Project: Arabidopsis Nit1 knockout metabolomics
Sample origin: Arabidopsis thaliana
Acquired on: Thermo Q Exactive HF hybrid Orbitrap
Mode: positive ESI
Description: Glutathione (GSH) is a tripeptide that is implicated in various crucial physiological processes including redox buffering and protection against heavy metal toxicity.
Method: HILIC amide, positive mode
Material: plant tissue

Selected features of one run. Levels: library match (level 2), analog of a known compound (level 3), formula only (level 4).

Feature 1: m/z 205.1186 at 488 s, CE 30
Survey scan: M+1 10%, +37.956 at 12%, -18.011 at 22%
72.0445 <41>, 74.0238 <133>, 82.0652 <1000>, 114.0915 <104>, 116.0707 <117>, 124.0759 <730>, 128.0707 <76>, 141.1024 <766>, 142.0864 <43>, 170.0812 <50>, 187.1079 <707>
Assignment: C8H17N2O4+; most likely C8H16N2O4 as [M+H]+. No structure assigned. Likely class: Carboxylic acids and derivatives. Confidence 0.99.
Structure candidates for C8H16N2O4 [M+H]+, most likely first: CC(=O)NCCC(O)CC(N)C(=O)O (in silico): 0.16; N6-Acetyl-5S-hydroxy-lysine, CC(=O)NCC(O)CCC(N)C(=O)O: 0.10; other: 0.74
Annotated peaks: m/z 72.0445 C3H6NO+; m/z 74.0238 C2H4NO2+; m/z 82.0652 C5H8N+; m/z 114.0915 C6H12NO+ loss of C2H5NO3; m/z 116.0707 C5H10NO2+ loss of C3H7NO2; m/z 124.0759 C7H10NO+ loss of CH7NO3; m/z 128.0707 C6H10NO2+ loss of C2H7NO2; m/z 141.1024 C7H13N2O+ loss of CH2O2 + H2O; m/z 142.0864 C7H12NO2+ loss of CH5NO2; m/z 170.0812 C8H12NO3+ loss of H2O + NH3; m/z 187.1079 C8H15N2O3+ loss of H2O

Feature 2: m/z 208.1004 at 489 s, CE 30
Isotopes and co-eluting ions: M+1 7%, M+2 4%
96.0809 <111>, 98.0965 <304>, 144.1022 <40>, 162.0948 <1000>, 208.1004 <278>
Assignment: C8H18NO3S+; most likely C8H17NO3S as [M+H]+. No structure assigned. Likely class: Carboxylic acids and derivatives. Confidence 1.00.
Structure candidates for C8H17NO3S [M+H]+, most likely first: CS(=O)CCCCCC(N)C(=O)O (in silico): 0.09; N-hydroxytrihomomethionine, CSCCCCCC(NO)C(=O)O: 0.04; other: 0.87
Annotated peaks: m/z 96.0809 C6H10N+; m/z 98.0965 C6H12N+; m/z 144.1022 C7H14NO2+ loss of CH4OS; m/z 162.0948 C7H16NOS+ loss of CH2O2; m/z 208.1004 C8H18NO3S+ (precursor)

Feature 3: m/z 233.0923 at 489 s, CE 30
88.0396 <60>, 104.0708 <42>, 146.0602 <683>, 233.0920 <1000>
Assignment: Ion formula C12H13N2O3+; adduct and structure open. Confidence 0.99.
Annotated peaks: m/z 88.0396 C3H6NO2+; m/z 146.0602 C9H8NO+ loss of C3H5NO2; m/z 233.0920 C12H13N2O3+ (precursor)

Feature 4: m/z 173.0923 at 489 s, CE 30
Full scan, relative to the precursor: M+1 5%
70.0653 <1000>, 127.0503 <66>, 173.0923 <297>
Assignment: C7H13N2O3+; most likely C7H12N2O3 as [M+H]+. No structure assigned. Likely class: Carboxylic acids and derivatives. Confidence 0.97.
Structure candidates for C7H12N2O3 [M+H]+, most likely first: H-pro-gly-oh, O=C(O)CNC(=O)C1CCCN1: 0.30; other: 0.70
Annotated peaks: m/z 70.0653 C4H8N+; m/z 127.0503 C5H7N2O2+ loss of C2H6O; m/z 173.0923 C7H13N2O3+ (precursor)

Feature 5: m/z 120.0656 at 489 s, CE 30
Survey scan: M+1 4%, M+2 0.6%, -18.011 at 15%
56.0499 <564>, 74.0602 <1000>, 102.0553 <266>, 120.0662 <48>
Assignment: Ion formula C4H10NO3+; adduct and structure open. Likely class: Carboxylic acids and derivatives. Confidence 1.00.
Annotated peaks: m/z 56.0499 C3H6N+ loss of CH2O2 + H2O; m/z 74.0602 C3H8NO+ loss of CH2O2; m/z 102.0553 C4H8NO2+ loss of H2O; m/z 120.0662 C4H10NO3+ (precursor)

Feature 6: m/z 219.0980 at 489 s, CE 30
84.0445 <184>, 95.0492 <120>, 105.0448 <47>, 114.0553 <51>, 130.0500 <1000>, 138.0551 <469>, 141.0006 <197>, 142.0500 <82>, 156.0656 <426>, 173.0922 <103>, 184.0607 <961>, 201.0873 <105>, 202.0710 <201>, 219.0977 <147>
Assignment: C8H15N2O5+; most likely C8H14N2O5 as [M+H]+. No structure assigned. Likely class: Carboxylic acids and derivatives. Confidence 0.99.
Annotated peaks: m/z 84.0445 C4H6NO+; m/z 95.0492 C6H7O+; m/z 105.0448 C6H5N2+; m/z 114.0553 C5H8NO2+; m/z 130.0500 C5H8NO3+ loss of C3H7NO2; m/z 138.0551 C7H8NO2+ loss of CH7NO3; m/z 142.0500 C6H8NO3+ loss of C2H7NO2; m/z 156.0656 C7H10NO3+ loss of CH5NO2; m/z 173.0922 C7H13N2O3+ loss of CH2O2; m/z 184.0607 C8H10NO4+ loss of H2O + NH3; m/z 201.0873 C8H13N2O4+ loss of H2O; m/z 202.0710 C8H12NO5+ loss of NH3; m/z 219.0977 C8H15N2O5+ (precursor)

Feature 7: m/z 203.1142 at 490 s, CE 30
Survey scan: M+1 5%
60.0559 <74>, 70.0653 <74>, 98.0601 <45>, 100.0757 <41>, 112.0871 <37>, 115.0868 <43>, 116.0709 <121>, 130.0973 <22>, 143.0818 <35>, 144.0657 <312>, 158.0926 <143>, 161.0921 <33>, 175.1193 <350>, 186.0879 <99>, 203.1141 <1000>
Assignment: Level 3: related to the [M+H]+ ion of C4:0 N-Acyl Arginine, CCCC(=O)NC(CCCN=C(N)N)C(=O)O, with -C3H6 (-42.0470 Da). Ion C7H15N4O3+, neutral C7H14N4O3. The scaffold is a hypothesis.
Annotated peaks: m/z 70.0653 C4H8N+; m/z 98.0601 C5H8NO+; m/z 100.0757 C5H10NO+; m/z 112.0871 C5H10N3+ loss of C2H5NO3; m/z 115.0868 C5H11N2O+ loss of C2H4N2O2; m/z 116.0709 C5H10NO2+ loss of C2H5N3O; m/z 130.0973 C5H12N3O+ loss of C2H3NO2; m/z 143.0818 C6H11N2O2+ loss of CH4N2O; m/z 144.0657 C6H10NO3+ loss of CH5N3; m/z 158.0926 C6H12N3O2+ loss of CH3NO; m/z 161.0921 C6H13N2O3+ loss of CH2N2; m/z 175.1193 C6H15N4O2+ loss of CO; m/z 186.0879 C7H12N3O3+ loss of NH3; m/z 203.1141 C7H15N4O3+ (precursor)

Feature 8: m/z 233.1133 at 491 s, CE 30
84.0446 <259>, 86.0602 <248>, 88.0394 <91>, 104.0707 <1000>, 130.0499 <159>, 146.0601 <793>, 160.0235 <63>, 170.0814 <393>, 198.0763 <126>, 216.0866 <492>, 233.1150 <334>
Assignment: C9H17N2O5+; most likely C9H16N2O5 as [M+H]+. No structure assigned. Likely class: Carboxylic acids and derivatives. Confidence 0.97.
Structure candidates for C9H16N2O5 [M+H]+, most likely first: gamma-Glutamyl-GABA, NC(CCC(=O)NCCCC(=O)O)C(=O)O: 0.34; other: 0.66
Annotated peaks: m/z 84.0446 C4H6NO+; m/z 86.0602 C4H8NO+; m/z 88.0394 C3H6NO2+; m/z 104.0707 C4H10NO2+; m/z 130.0499 C5H8NO3+; m/z 160.0235 C5H6NO5+ loss of C4H11N; m/z 170.0814 C8H12NO3+ loss of CH5NO2; m/z 198.0763 C9H12NO4+ loss of H2O + NH3; m/z 216.0866 C9H14NO5+ loss of NH3; m/z 233.1150 C9H17N2O5+ (precursor)

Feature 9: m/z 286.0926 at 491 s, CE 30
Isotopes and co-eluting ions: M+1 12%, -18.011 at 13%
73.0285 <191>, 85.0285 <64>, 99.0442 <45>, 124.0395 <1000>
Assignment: Ion formula C12H16NO7+; adduct and structure open. Confidence 1.00.
Structure candidates for C12H16NO7 [M]+, most likely first: N-Glucosylnicotinate, O=C(O)c1ccc[n+](C2OC(CO)C(O)C(O)C2O)c1: 0.42; O=CC(O)C(O)C(O)C(O)C[n+]1cccc(C(=O)O)c1 (in silico): 0.04; other: 0.54
Annotated peaks: m/z 73.0285 C3H5O2+; m/z 85.0285 C4H5O2+; m/z 99.0442 C5H7O2+; m/z 124.0395 C6H6NO2+

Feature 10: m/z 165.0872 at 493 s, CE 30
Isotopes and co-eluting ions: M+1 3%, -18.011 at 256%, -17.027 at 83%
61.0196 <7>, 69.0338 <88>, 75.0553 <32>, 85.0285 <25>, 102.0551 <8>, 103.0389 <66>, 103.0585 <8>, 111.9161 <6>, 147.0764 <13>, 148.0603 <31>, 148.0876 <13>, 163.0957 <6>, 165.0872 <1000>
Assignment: C5H13N2O4+; most likely C5H12N2O4 as [M+H]+. No structure assigned. Confidence 0.71.
Structure candidates for C5H12N2O4 [M+H]+, most likely first: 2,3,4,5-tetrahydroxypentanimidamide, N=C(N)C(O)C(O)C(O)CO: 0.10; 2-hydrazinyl-5-(hydroxymethyl)oxolane-3,4-diol, NNC1OC(CO)C(O)C1O: 0.07; 3-amino-6-(hydroxymethyl)oxazinane-4,5-diol, NC1NOC(CO)C(O)C1O: 0.04; NNC1OCC(O)C(O)C1O (in silico): 0.03; other: 0.76
Annotated peaks: m/z 69.0338 C4H5O+ loss of CH8N2O3; m/z 75.0553 C2H7N2O+ loss of C3H6O3; m/z 85.0285 C4H5O2+ loss of CH8N2O2; m/z 102.0551 C4H8NO2+ loss of CH5NO2; m/z 103.0389 C4H7O3+ loss of CH6N2O; m/z 147.0764 C5H11N2O3+ loss of H2O; m/z 148.0603 C5H10NO4+ loss of NH3; m/z 165.0872 C5H13N2O4+ (precursor)

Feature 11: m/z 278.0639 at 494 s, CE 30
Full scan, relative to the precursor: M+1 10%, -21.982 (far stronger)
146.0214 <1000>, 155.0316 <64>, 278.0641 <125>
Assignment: C11H13NNaO6+; most likely C11H13NO6 as [M+Na]+. No structure assigned. Confidence 0.97.
Structure candidates for C11H13NO6 [M+Na]+, most likely first: ribosylnicotinic acid, O=C([O-])c1ccc[n+](C2OC(CO)C(O)C2O)c1: 0.12; O=C(OC1OCC(O)C(O)C1O)c1ccccn1 (in silico): 0.11; O=C(OC1OC(CO)C(O)C1O)c1cccnc1: 0.06; O=C([O-])c1ccc[n+](C2OCC(O)C(O)C2O)c1: 0.06; other: 0.65
Annotated peaks: m/z 146.0214 C6H5NNaO2+; m/z 155.0316 C5H8NaO4+; m/z 278.0641 C11H13NNaO6+ (precursor)

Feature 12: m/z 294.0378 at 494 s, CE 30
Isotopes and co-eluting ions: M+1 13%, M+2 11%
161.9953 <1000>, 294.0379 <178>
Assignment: Ion formula C11H13KNO6+; adduct and structure open. Another ion of the same compound would help confirm this. Confidence 0.98.
Annotated peaks: m/z 161.9953 C6H5KNO2+; m/z 294.0379 C11H13KNO6+ (precursor)

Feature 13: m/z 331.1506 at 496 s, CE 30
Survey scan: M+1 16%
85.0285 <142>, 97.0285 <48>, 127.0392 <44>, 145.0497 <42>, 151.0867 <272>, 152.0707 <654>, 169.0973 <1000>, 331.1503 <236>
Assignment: C14H23N2O7+; most likely C14H22N2O7 as [M+H]+. No structure assigned. Confidence 0.99.
Structure candidates for C14H22N2O7 [M+H]+, most likely first: Cc1ncc(CO)c(CN)c1OC1OC(CO)C(O)C(O)C1O: 0.18; Cc1ncc(COC2OC(CO)C(O)C(O)C2O)c(CN)c1O: 0.15; other: 0.67
Annotated peaks: m/z 85.0285 C4H5O2+; m/z 97.0285 C5H5O2+; m/z 127.0392 C6H7O3+; m/z 145.0497 C6H9O4+; m/z 151.0867 C8H11N2O+; m/z 152.0707 C8H10NO2+; m/z 169.0973 C8H13N2O2+; m/z 331.1503 C14H23N2O7+ (precursor)

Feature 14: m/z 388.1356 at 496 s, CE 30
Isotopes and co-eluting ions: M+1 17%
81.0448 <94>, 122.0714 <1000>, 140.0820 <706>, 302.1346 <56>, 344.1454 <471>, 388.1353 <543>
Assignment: C15H22N3O9+; most likely C15H21N3O9 as [M+H]+. No structure assigned. Likely class: Organooxygen compounds. Confidence 0.96.
Annotated peaks: m/z 81.0448 C4H5N2+; m/z 122.0714 C6H8N3+; m/z 140.0820 C6H10N3O+; m/z 302.1346 C12H20N3O6+ loss of C3H2O3; m/z 344.1454 C14H22N3O7+ loss of CO2; m/z 388.1353 C15H22N3O9+ (precursor)

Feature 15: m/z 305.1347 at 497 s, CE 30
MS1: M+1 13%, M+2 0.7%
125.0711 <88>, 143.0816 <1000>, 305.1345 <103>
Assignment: C12H21N2O7+; most likely C12H20N2O7 as [M+H]+. No structure assigned. Confidence 0.99.
Annotated peaks: m/z 125.0711 C6H9N2O+; m/z 143.0816 C6H11N2O2+; m/z 305.1345 C12H21N2O7+ (precursor)

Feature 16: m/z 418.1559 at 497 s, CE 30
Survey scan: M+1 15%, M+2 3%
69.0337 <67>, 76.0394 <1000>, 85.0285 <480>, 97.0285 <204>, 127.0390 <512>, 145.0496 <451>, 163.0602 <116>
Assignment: Ion formula C14H28NO13+; adduct and structure open. Another ion of the same compound would help confirm this. Confidence 0.96.
Annotated peaks: m/z 69.0337 C4H5O+; m/z 76.0394 C2H6NO2+; m/z 85.0285 C4H5O2+; m/z 97.0285 C5H5O2+; m/z 127.0390 C6H7O3+; m/z 145.0496 C6H9O4+; m/z 163.0602 C6H11O5+

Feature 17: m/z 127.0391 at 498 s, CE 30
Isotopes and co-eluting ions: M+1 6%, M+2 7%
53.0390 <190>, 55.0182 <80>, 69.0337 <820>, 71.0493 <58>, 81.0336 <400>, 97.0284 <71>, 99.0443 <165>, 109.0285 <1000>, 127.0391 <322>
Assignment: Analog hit: Monomethyl glutaric acid | COC(=O)CCCC(=O)O | [M+H-H2O]+ | delta -2.0157 | -H2. That gives C6H7O3+. The scaffold is a hypothesis. May be an in-source fragment of 16.
Annotated peaks: m/z 53.0390 C4H5+ loss of C2H2O3; m/z 55.0182 C3H3O+ loss of C3H4O2; m/z 69.0337 C4H5O+ loss of C2H2O2; m/z 71.0493 C4H7O+ loss of C2O2; m/z 81.0336 C5H5O+ loss of CH2O2; m/z 97.0284 C5H5O2+ loss of CH2O; m/z 99.0443 C5H7O2+ loss of CO; m/z 109.0285 C6H5O2+ loss of H2O; m/z 127.0391 C6H7O3+ (precursor)

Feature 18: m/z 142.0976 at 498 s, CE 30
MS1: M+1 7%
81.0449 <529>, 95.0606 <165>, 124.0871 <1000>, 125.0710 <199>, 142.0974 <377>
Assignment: Putatively Histidinol (C6H11N3O, [M+H]+): NC(CO)Cc1cnc[nH]1. Belongs to Organic nitrogen compounds / Organonitrogen compounds.
Annotated peaks: m/z 81.0449 C4H5N2+ (piece *Cc1cnc[nH]1); m/z 95.0606 C5H7N2+ loss of CH5NO; m/z 124.0871 C6H10N3+ loss of H2O; m/z 125.0710 C6H9N2O+ loss of NH3; m/z 142.0974 C6H12N3O+ (precursor)

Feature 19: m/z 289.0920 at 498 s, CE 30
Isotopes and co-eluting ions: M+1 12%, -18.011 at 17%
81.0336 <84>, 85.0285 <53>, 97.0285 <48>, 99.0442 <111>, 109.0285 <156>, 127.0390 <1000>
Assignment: Ion formula C12H17O8+; adduct and structure open. Confidence 1.00.
Annotated peaks: m/z 81.0336 C5H5O+; m/z 85.0285 C4H5O2+; m/z 97.0285 C5H5O2+; m/z 99.0442 C5H7O2+; m/z 109.0285 C6H5O2+; m/z 127.0390 C6H7O3+

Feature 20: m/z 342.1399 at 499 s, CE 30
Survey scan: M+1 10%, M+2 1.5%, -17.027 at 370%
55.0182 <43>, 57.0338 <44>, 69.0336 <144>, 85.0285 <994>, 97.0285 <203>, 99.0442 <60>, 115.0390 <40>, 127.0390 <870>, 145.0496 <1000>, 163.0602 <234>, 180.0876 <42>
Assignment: C12H24NO10+; most likely C12H20O10 as [M+NH4]+. No structure assigned. Confidence 1.00.
Structure candidates for C12H20O10 [M+NH4]+, most likely first: bis-fructose 2',1:2,1'-dianhydride, OCC1OC2(COC3(CO2)OC(CO)C(O)C3O)C(O)C1O: 0.11; OCC1OC(O)C(O)C(O)C1OC1OC2COC(C2O)C1O: 0.10; OCC1OC2OCC3(OCC(O)C(O)C3O)OC2C(O)C1O: 0.10; OCC1OC2OC3C(OC(CO)C(O)C3O)OC2C(O)C1O: 0.10; OCC1OC2OCC3(OC(CO)C(O)C3O)OC2C(O)C1O: 0.09; other: 0.50
Annotated peaks: m/z 55.0182 C3H3O+; m/z 57.0338 C3H5O+; m/z 69.0336 C4H5O+; m/z 85.0285 C4H5O2+; m/z 97.0285 C5H5O2+; m/z 99.0442 C5H7O2+; m/z 115.0390 C5H7O3+; m/z 127.0390 C6H7O3+; m/z 145.0496 C6H9O4+; m/z 163.0602 C6H11O5+; m/z 180.0876 C6H14NO5+

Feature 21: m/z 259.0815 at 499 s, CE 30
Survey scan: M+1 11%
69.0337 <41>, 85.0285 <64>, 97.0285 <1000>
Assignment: Ion formula C11H15O7+; adduct and structure open. Confidence 1.00.
Annotated peaks: m/z 69.0337 C4H5O+; m/z 85.0285 C4H5O2+; m/z 97.0285 C5H5O2+

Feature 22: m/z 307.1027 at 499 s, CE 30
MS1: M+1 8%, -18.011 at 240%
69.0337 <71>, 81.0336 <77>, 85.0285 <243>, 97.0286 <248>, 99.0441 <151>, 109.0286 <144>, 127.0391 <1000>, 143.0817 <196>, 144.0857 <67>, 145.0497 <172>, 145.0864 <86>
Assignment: Ion formula C12H19O9+; adduct and structure open. Confidence 1.00.
Annotated peaks: m/z 69.0337 C4H5O+; m/z 81.0336 C5H5O+; m/z 85.0285 C4H5O2+; m/z 97.0286 C5H5O2+; m/z 99.0441 C5H7O2+; m/z 109.0286 C6H5O2+; m/z 127.0391 C6H7O3+; m/z 145.0497 C6H9O4+; m/z 145.0864 C7H13O3+

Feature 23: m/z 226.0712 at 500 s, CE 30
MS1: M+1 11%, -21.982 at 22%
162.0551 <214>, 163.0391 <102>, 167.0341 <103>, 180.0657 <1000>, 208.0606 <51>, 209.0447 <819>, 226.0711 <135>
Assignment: Ion formula C10H12NO5+; adduct and structure open. Likely class: Carboxylic acids and derivatives. Confidence 1.00.
Annotated peaks: m/z 162.0551 C9H8NO2+ loss of CH2O2 + H2O; m/z 163.0391 C9H7O3+ loss of CH5NO2; m/z 167.0341 C8H7O4+ loss of C2H5NO; m/z 180.0657 C9H10NO3+ loss of CH2O2; m/z 208.0606 C10H10NO4+ loss of H2O; m/z 209.0447 C10H9O5+ loss of NH3; m/z 226.0711 C10H12NO5+ (precursor)

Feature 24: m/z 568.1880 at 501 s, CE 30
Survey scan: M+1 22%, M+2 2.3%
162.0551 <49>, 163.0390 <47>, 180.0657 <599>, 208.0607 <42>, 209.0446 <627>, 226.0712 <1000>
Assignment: Ion formula probably C22H34NO16+. Confidence 0.87.
Annotated peaks: m/z 162.0551 C9H8NO2+; m/z 163.0390 C9H7O3+; m/z 180.0657 C9H10NO3+; m/z 208.0607 C10H10NO4+; m/z 209.0446 C10H9O5+; m/z 226.0712 C10H12NO5+

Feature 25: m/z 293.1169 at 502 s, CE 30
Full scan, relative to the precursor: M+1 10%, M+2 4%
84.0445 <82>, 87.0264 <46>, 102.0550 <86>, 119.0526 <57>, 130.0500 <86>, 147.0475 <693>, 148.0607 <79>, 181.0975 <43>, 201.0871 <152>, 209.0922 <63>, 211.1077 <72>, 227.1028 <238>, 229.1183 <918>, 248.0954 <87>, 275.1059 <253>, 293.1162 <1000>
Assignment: C11H21N2O5S+; most likely C11H20N2O5S as [M+H]+. No structure assigned. Likely class: Carboxylic acids and derivatives. Confidence 0.94.
Annotated peaks: m/z 84.0445 C4H6NO+; m/z 87.0264 C4H7S+; m/z 102.0550 C4H8NO2+; m/z 119.0526 C5H11OS+; m/z 130.0500 C5H8NO3+; m/z 147.0475 C6H11O2S+; m/z 148.0607 C5H10NO4+; m/z 181.0975 C9H13N2O2+; m/z 201.0871 C8H13N2O4+ loss of C3H8OS; m/z 209.0922 C10H13N2O3+ loss of CH8O2S; m/z 211.1077 C10H15N2O3+ loss of CH6O2S; m/z 227.1028 C10H15N2O4+ loss of CH6OS; m/z 229.1183 C10H17N2O4+ loss of CH4OS; m/z 248.0954 C10H18NO4S+ loss of CH3NO; m/z 275.1059 C11H19N2O4S+ loss of H2O; m/z 293.1162 C11H21N2O5S+ (precursor)

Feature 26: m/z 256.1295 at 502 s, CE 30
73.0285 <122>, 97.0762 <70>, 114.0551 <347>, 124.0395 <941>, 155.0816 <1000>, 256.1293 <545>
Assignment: Ion formula C11H18N3O4+; adduct and structure open. Likely class: Carboxylic acids and derivatives. Confidence 0.96.
Annotated peaks: m/z 73.0285 C3H5O2+; m/z 97.0762 C5H9N2+; m/z 114.0551 C5H8NO2+; m/z 124.0395 C6H6NO2+; m/z 155.0816 C7H11N2O2+; m/z 256.1293 C11H18N3O4+ (precursor)

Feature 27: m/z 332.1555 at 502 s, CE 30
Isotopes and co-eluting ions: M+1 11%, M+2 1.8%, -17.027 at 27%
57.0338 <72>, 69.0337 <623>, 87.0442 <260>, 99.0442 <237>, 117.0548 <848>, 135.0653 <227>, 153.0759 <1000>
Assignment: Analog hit: maltitol | OCC(O)C(O)C(OC1OC(CO)C(O)C(O)C1O)C(O)CO | [M+NH4]+ | delta -30.0106 | -CH2O. Likely C11H22O10, observed as [M+NH4]+. The formula is firmer than the structure.
Annotated peaks: m/z 57.0338 C3H5O+; m/z 69.0337 C4H5O+; m/z 87.0442 C4H7O2+; m/z 99.0442 C5H7O2+; m/z 117.0548 C5H9O3+; m/z 135.0653 C5H11O4+; m/z 153.0759 C5H13O5+

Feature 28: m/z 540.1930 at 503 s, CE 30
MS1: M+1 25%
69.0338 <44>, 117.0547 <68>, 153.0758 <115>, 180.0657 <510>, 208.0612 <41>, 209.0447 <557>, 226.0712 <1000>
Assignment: Ion formula C21H34NO15+; adduct and structure open. Confidence 0.96.
Annotated peaks: m/z 69.0338 C4H5O+; m/z 117.0547 C5H9O3+; m/z 153.0758 C5H13O5+; m/z 180.0657 C9H10NO3+; m/z 208.0612 C10H10NO4+; m/z 209.0447 C10H9O5+; m/z 226.0712 C10H12NO5+

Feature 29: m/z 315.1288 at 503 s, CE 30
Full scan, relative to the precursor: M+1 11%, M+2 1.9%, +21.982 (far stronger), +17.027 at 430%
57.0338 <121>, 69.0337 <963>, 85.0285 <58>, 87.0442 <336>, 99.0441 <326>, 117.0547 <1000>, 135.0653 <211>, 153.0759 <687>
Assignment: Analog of maltitol (OCC(O)C(O)C(OC1OC(CO)C(O)C(O)C1O)C(O)CO); mass difference -30.0106, -CH2O. Likely C11H22O10, observed as [M+H]+. Treat the relationship as a lead only.
Annotated peaks: m/z 57.0338 C3H5O+; m/z 69.0337 C4H5O+; m/z 85.0285 C4H5O2+; m/z 87.0442 C4H7O2+; m/z 99.0441 C5H7O2+; m/z 117.0547 C5H9O3+; m/z 135.0653 C5H11O4+; m/z 153.0759 C5H13O5+
